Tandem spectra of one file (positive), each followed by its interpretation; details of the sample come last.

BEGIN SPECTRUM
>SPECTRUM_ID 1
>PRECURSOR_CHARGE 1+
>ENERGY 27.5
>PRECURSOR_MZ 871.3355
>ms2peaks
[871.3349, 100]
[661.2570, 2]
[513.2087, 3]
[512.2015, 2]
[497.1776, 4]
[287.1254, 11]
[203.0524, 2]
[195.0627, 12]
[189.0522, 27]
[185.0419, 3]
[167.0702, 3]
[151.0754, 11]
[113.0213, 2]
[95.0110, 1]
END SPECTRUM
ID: C42H56NaO18+; most likely C42H56O18 as [M+Na]+. No structure assigned.

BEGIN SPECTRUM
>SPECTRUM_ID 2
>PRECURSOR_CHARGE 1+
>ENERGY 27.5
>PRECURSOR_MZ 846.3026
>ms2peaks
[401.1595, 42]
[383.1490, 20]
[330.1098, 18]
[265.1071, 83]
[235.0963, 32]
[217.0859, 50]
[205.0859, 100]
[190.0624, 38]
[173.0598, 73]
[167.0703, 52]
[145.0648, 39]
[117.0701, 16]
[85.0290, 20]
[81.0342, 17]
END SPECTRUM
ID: C37H52NO21+; most likely C37H48O21 as [M+NH4]+. No structure assigned.
Possible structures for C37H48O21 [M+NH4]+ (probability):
  COc1cc(C2OCC3C(c4cc(OC)c(OC5OC(COC(=O)CC(=O)O)C(O)C(O)C5O)c(OC)c4)OCC23)cc(OC)c1OC1OC(CO)C(O)C(O)C1O (in silico) (12%)
  not listed (88%)

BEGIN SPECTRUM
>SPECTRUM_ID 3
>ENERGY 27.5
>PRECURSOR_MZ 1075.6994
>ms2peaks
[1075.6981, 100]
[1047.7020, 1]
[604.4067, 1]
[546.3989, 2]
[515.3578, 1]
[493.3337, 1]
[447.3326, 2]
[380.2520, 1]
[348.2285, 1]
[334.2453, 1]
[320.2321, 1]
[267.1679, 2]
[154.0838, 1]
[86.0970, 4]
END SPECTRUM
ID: No confident match or formula.

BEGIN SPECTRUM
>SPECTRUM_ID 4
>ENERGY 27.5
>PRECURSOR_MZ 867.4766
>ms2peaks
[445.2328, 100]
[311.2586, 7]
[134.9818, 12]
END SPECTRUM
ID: No annotation.

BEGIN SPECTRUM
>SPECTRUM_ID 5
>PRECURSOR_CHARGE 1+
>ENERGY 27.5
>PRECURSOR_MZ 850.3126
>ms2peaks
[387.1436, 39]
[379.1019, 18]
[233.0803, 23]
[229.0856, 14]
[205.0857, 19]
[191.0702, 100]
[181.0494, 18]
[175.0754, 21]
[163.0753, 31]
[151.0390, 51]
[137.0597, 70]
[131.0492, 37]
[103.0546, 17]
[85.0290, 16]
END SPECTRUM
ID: C40H52NO19+; most likely C40H48O19 as [M+NH4]+. No structure assigned.

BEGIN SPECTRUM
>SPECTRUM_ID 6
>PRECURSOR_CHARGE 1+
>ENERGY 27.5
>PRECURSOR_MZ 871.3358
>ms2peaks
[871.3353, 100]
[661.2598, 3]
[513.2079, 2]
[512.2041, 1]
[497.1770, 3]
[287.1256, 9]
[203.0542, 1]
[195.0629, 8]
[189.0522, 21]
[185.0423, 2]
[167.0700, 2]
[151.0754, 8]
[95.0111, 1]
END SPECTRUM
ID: C42H56NaO18+; most likely C42H56O18 as [M+Na]+. No structure assigned. Class: Lignan glycosides.

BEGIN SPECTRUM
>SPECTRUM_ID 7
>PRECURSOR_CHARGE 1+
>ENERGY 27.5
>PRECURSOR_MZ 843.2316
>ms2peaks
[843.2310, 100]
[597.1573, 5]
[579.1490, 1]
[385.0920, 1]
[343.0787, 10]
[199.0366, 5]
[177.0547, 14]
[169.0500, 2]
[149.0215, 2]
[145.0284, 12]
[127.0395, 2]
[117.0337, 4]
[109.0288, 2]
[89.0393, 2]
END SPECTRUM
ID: C38H44NaO20+; most likely C38H44O20 as [M+Na]+. No structure assigned. Class: Carboxylic acids and derivatives.

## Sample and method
Source given for the study: Rostellularia procumbens
Acquired on: Q Exactive
Dataset: Reference metabolome of Rostellularia procumbens, several tissues, redundant spectra removed
